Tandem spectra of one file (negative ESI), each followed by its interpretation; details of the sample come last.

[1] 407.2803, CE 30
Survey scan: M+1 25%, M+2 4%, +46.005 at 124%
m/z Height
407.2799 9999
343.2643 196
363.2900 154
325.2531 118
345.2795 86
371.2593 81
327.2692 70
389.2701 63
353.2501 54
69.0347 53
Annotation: C24H40O5, [M-H]-: cholic acid or an isomer (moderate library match). CC(CCC(=O)O)C1CCC2C3C(O)CC4CC(O)CCC4(C)C3CC(O)C12C. Retention 11.3 min.

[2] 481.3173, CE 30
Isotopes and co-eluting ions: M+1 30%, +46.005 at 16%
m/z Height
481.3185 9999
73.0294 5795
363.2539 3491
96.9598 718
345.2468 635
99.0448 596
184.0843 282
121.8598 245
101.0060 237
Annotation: Composition C27H45O7-; not identified further. Likely class: Steroids and steroid derivatives. Retention 11.3 min.

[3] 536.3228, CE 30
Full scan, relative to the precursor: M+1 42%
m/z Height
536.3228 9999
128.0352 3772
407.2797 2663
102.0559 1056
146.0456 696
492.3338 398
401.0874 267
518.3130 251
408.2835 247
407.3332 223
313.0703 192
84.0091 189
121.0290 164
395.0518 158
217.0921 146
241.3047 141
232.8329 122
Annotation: Composition C29H46NO8-; not identified further. Retention 11.4 min.

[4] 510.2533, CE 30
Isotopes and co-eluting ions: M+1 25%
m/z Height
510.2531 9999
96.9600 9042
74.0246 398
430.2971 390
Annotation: Likely formula C26H41NO7S ([M-H]-, ion C26H40NO7S-). Retention 11.4 min.
Structure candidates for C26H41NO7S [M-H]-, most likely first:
  CC(CCC(=O)NCC(=O)O)C1CCC2C3CC=C4CC(OS(=O)(=O)O)CCC4(C)C3CCC12C: 49%
  none of these: 51%

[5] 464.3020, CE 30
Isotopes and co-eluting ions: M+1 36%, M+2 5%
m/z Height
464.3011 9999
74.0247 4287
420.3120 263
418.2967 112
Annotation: [M-H]- of C26H43NO6: glycocholic acid, CC(CCC(=O)NCC(=O)O)C1CCC2C3C(O)CC4CC(O)CCC4(C)C3CC(O)C12C, or an isomer much like it. Retention 11.5 min.
Structure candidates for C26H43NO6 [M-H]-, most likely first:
  glycocholic acid, CC(CCC(=O)NCC(=O)O)C1CCC2C3C(O)CC4CC(O)CCC4(C)C3CC(O)C12C: 18%
  glycohyocholic acid, CC(CCC(=O)NCC(=O)O)C1CCC2C3C(O)C(O)C4CC(O)CCC4(C)C3CCC12C: 17%
  CC(CCC(=O)NCC(=O)O)C1CCC2C3CC(O)C4CC(O)CCC4(C)C3CC(O)C12C: 11%
  CC(CCC(=O)NCC(=O)O)C1CCC2C3(O)CCC4CC(O)CCC4(C)C3CC(O)C12C: 9%
  none of these: 45%

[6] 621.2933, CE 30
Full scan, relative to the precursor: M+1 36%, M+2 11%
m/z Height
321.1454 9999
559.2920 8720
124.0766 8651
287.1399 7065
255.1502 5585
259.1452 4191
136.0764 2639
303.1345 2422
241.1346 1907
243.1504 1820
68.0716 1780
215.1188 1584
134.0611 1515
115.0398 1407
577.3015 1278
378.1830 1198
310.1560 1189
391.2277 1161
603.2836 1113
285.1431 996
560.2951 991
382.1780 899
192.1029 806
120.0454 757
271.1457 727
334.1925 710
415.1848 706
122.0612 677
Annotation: Likely formula C33H42N4O8 ([M-H]-, ion C33H41N4O8-). Retention 11.6 min.

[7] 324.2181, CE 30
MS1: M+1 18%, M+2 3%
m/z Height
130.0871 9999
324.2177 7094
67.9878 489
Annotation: Likely formula C18H31NO4 ([M-H]-, ion C18H30NO4-). Retention 11.6 min.
Structure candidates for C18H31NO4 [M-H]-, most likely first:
  N-[[3-Hydroxy-2-(2-pentenyl)cyclopentyl]acetyl]isoleucine, CCC=CCC1C(O)CCC1CC(=O)NC(C(=O)O)C(C)CC: 13%
  none of these: 87%

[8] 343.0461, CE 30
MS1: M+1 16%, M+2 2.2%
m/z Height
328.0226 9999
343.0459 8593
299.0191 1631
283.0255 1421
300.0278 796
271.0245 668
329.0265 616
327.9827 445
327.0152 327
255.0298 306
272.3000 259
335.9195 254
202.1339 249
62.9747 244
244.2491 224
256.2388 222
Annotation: Composition C17H11O8-; not identified further. Retention 11.6 min.

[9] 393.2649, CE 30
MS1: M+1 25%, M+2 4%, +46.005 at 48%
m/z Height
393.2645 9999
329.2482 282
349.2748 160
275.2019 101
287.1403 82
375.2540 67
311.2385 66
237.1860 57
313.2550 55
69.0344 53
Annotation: Composition C23H37O5-; not identified further. Retention 11.7 min.

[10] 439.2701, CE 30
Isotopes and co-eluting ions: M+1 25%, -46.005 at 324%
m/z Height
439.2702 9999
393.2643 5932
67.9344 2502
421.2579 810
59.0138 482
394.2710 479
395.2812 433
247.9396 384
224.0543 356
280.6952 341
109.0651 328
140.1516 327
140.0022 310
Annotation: Composition C24H39O7-; not identified further. Retention 11.7 min.

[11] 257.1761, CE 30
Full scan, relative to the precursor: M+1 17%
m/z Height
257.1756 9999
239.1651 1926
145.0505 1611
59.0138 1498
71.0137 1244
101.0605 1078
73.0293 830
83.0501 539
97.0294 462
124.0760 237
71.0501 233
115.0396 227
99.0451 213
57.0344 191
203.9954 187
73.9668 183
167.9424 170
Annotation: Composition C14H25O4-; not identified further. Retention 11.7 min.

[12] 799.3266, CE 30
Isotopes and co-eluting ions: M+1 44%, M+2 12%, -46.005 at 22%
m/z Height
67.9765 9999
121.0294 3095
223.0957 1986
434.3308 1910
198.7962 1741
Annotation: Not annotated. Retention 11.8 min.

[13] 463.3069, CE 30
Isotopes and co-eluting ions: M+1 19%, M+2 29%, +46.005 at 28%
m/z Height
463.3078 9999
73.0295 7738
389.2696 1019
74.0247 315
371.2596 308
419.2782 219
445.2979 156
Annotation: Composition C27H43O6-; not identified further. Retention 11.8 min.

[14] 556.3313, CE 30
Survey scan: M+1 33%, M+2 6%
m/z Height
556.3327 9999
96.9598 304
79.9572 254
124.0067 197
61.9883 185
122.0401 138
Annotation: Best ion formula, uncertain: C29H50NO7S-. Retention 11.8 min.

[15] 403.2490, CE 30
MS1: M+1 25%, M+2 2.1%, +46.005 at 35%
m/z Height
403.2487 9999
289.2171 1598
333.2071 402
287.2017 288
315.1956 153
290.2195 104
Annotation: Composition C24H35O5-; not identified further. Retention 11.8 min.

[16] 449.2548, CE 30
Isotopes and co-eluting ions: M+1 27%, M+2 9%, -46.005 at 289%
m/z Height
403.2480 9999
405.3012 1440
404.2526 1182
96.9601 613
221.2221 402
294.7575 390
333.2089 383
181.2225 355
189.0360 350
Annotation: Composition C25H37O7-; not identified further. Likely class: Steroids and steroid derivatives. This ion alone may not settle the call. Retention 11.8 min.

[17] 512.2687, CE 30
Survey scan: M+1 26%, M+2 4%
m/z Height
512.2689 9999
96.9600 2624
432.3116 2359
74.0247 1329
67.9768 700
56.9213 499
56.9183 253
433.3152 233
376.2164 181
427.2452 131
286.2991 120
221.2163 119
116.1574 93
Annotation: Best structure, with high confidence: Sulfoglycolithocholic acid, CC(CCC(=O)NCC(=O)O)C1CCC2C3CCC4CC(OS(=O)(=O)O)CCC4(C)C3CCC12C (C26H43NO7S, [M-H]-). Likely class: Steroids and steroid derivatives. Retention 11.8 min.
Structure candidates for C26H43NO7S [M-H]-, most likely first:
  Sulfoglycolithocholic acid, CC(CCC(=O)NCC(=O)O)C1CCC2C3CCC4CC(OS(=O)(=O)O)CCC4(C)C3CCC12C: 93%
  none of these: 7%

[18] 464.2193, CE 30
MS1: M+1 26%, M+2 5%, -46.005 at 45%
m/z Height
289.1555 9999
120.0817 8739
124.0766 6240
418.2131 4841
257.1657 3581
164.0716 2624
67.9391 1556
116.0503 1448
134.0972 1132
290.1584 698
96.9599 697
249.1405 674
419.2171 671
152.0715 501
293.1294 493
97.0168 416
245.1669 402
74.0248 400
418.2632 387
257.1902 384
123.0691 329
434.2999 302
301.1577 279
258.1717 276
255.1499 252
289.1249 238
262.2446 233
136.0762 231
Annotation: Composition C26H30N3O5-; not identified further. Retention 11.8 min.

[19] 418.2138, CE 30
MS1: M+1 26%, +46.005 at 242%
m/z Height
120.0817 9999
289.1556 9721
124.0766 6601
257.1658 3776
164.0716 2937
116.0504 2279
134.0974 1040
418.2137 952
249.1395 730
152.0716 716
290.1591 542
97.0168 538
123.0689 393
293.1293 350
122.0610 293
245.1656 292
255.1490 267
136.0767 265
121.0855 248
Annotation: Composition C25H28N3O3-; not identified further. Possibly an in-source product of scan 18. Retention 11.9 min.

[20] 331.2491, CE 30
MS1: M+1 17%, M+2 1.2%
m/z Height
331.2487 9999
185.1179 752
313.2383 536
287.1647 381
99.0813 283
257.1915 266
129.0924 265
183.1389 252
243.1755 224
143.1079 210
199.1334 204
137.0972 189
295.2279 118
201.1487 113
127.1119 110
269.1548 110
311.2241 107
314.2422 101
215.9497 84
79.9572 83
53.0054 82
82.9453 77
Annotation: Likely formula C18H36O5 ([M-H]-, ion C18H35O5-). Likely class: Fatty Acyls. Retention 11.9 min.

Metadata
Instrument: Thermo Scientific Q Exactive Plus
